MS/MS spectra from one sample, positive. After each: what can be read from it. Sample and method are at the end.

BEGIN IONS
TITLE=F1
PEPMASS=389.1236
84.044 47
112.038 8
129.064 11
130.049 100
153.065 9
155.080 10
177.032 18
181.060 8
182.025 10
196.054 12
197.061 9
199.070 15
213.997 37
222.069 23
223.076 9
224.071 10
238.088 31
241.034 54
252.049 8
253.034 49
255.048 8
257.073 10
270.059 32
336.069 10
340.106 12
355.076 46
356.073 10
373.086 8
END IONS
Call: No annotation. RT = 3.0 min

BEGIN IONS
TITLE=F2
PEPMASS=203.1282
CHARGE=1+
91.052 4
115.054 9 C9H7+ (loss of C2H8N4)
117.066 8
118.063 6 C8H8N+ (loss of C3H7N3)
120.081 4
128.051 4
143.073 16
144.080 100 C10H10N+ (loss of CH5N3)
145.081 11
147.090 6 C9H11N2+ (loss of C2H4N2)
155.055 7
159.092 5 C10H11N2+ (loss of CH4N2)
161.105 7 C10H13N2+ (loss of CH2N2)
187.085 4
189.053 5
END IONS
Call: Level 4: C11H14N4 | [M+H]+. RT = 2.6 min

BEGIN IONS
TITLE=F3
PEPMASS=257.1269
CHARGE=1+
93.058 7
95.059 7 C5H7N2+
108.068 5
109.076 9 C6H9N2+
120.067 20
121.074 7
125.046 100
126.051 4
148.063 6
166.073 10
211.122 33 C14H15N2+ (loss of CH2O2)
229.095 4 C13H13N2O2+ (loss of C2H4)
257.127 62 C15H17N2O2+ precursor
END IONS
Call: Ion formula C15H17N2O2+; adduct and structure open. Confidence 0.95. RT = 3.0 min

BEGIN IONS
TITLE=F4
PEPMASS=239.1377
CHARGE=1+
82.065 3
84.081 14 C5H10N+
94.063 4
95.062 3
109.076 3
119.059 12 C7H7N2+
120.080 6 C8H10N+
133.074 16 C8H9N2+
134.094 4
135.091 7 C8H11N2+
148.111 100 C10H14N+ (loss of C2H5NO3)
149.115 10
153.101 13 C8H13N2O+ (loss of C4H6O2)
153.138 8 C9H17N2+ (loss of C3H2O3)
166.121 12 C10H16NO+ (loss of C2H3NO2)
175.121 46 C11H15N2+ (loss of CH2O2 + H2O)
176.125 6
211.142 11 C11H19N2O2+ (loss of CO)
221.128 15 C12H17N2O2+ (loss of H2O)
223.178 4
END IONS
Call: Likely formula C12H18N2O3 ([M+H]+, ion C12H19N2O3+). Confidence 0.80. RT = 2.5 min

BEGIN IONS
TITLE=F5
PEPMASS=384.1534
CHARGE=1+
105.067 6
146.069 8
160.085 9 C9H10N3+
161.068 6
161.105 5 C10H13N2+
172.085 6 C10H10N3+
188.083 7
236.115 10
250.131 25 C16H16N3+
262.133 5 C17H16N3+
278.127 45 C17H16N3O+
279.128 9
280.136 6
282.124 8 C16H16N3O2+
292.142 6 C18H18N3O+ (loss of C2H4O4)
294.121 43 C17H16N3O2+ (loss of C3H6O3)
295.129 8
296.139 10 C17H18N3O2+ (loss of C3H4O3)
308.135 8
320.139 12 C19H18N3O2+ (loss of CH2O2 + H2O)
324.133 100 C18H18N3O3+ (loss of C2H4O2)
325.136 19
338.151 8 C19H20N3O3+ (loss of CH2O2)
348.132 12 C20H18N3O3+ (loss of 2 H2O)
349.135 5
366.144 22 C20H20N3O4+ (loss of H2O)
367.146 7
384.156 10 C20H22N3O5+ precursor
END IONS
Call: Best ion formula, uncertain: C20H22N3O5+. Confidence 0.59. RT = 3.0 min

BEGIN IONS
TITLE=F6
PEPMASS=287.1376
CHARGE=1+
121.027 11 C7H5O2+
147.090 8 C9H11N2+
163.122 11 C10H15N2+
181.073 14
182.084 72
183.088 20
193.072 12
195.089 19 C13H11N2+ (loss of C3H8O3)
196.094 10
202.085 28 C12H12NO2+ (loss of C4H7NO)
206.082 20 C11H12NO3+ (loss of C5H7N)
207.088 13
208.096 22 C11H14NO3+ (loss of C5H5N)
209.106 33 C14H13N2+ (loss of C2H6O3)
210.111 14
221.105 18 C15H13N2+ (loss of CH6O3)
223.122 9 C15H15N2+ (loss of CH2O2 + H2O)
225.099 13
225.131 9
229.095 10 C13H13N2O2+ (loss of C3H6O)
233.102 14
239.118 11 C15H15N2O+ (loss of CH4O2)
251.117 50 C16H15N2O+ (loss of 2 H2O)
252.124 9
269.127 100 C16H17N2O2+ (loss of H2O)
270.129 18
271.140 10
287.139 39 C16H19N2O3+ precursor
END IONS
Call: Likely formula C16H18N2O3 ([M+H]+, ion C16H19N2O3+). Likely class: Harmala alkaloids. Confidence 0.95. RT = 2.7 min.
Structure candidates for C16H18N2O3 [M+H]+, most likely first: 5-(9H-pyrido[3,4-b]indol-1-yl)pentane-1,2,5-triol, OCC(O)CCC(O)c1nccc2c1[nH]c1ccccc12 (in silico) (0.07); CC(C(O)CO)C(O)c1nccc2c1[nH]c1ccccc12 (in silico) (0.05); OCC(O)C(O)CCc1nccc2c1[nH]c1ccccc12 (in silico) (0.03); other (0.85)

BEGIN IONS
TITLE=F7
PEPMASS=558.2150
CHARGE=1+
111.041 4
130.048 3
147.042 100 C9H7O2+
148.046 7
165.052 3
182.079 3
213.088 5
222.114 4
230.101 15 C10H16NO5+
231.106 4
248.111 40 C10H18NO6+
249.117 7
266.124 12 C10H20NO7+
271.058 5 C15H11O5+
293.101 28 C15H17O6+
294.104 4
540.208 4 C25H34NO12+ (loss of H2O)
555.220 4
555.255 4
556.251 7
558.211 7 C25H36NO13+ precursor
END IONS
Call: Likely formula C25H35NO13 ([M+H]+, ion C25H36NO13+). Confidence 0.91. RT = 2.9 min

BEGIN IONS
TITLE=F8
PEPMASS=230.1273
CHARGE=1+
107.048 6 C7H7O+
119.053 2
128.060 2
131.050 2
133.062 3
141.069 2 C11H9+ (loss of C2H7N3O)
145.063 2 C10H9O+ (loss of C3H7N3)
146.059 4 C9H8NO+ (loss of C4H8N2)
152.061 2
153.067 6
159.067 9
160.074 7 C10H10NO+ (loss of C3H6N2)
161.073 2
169.065 2 C12H9O+ (loss of CH7N3)
171.079 5 C12H11O+ (loss of CH5N3)
172.075 2 C11H10NO+ (loss of C2H6N2)
173.081 3
185.104 2
186.089 3 C12H12NO+ (loss of CH4N2)
188.081 7 C10H10N3O+ (loss of C3H6)
188.106 5 C12H14NO+ (loss of CH2N2)
196.074 4
198.079 2
202.094 2
203.116 2 C12H15N2O+ (loss of HCN)
213.101 47 C13H13N2O+ (loss of NH3)
214.103 5
230.127 100 C13H16N3O+ precursor
END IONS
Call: Likely formula C13H15N3O ([M+H]+, ion C13H16N3O+). Confidence 0.95. RT = 2.7 min

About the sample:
Sample origin: Solanum tuberosum
Instrument: maXis
Preparation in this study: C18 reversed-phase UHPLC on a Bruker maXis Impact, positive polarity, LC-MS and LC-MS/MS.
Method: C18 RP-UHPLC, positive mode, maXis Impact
Title: Food potato 2018
Tags: Food, potato
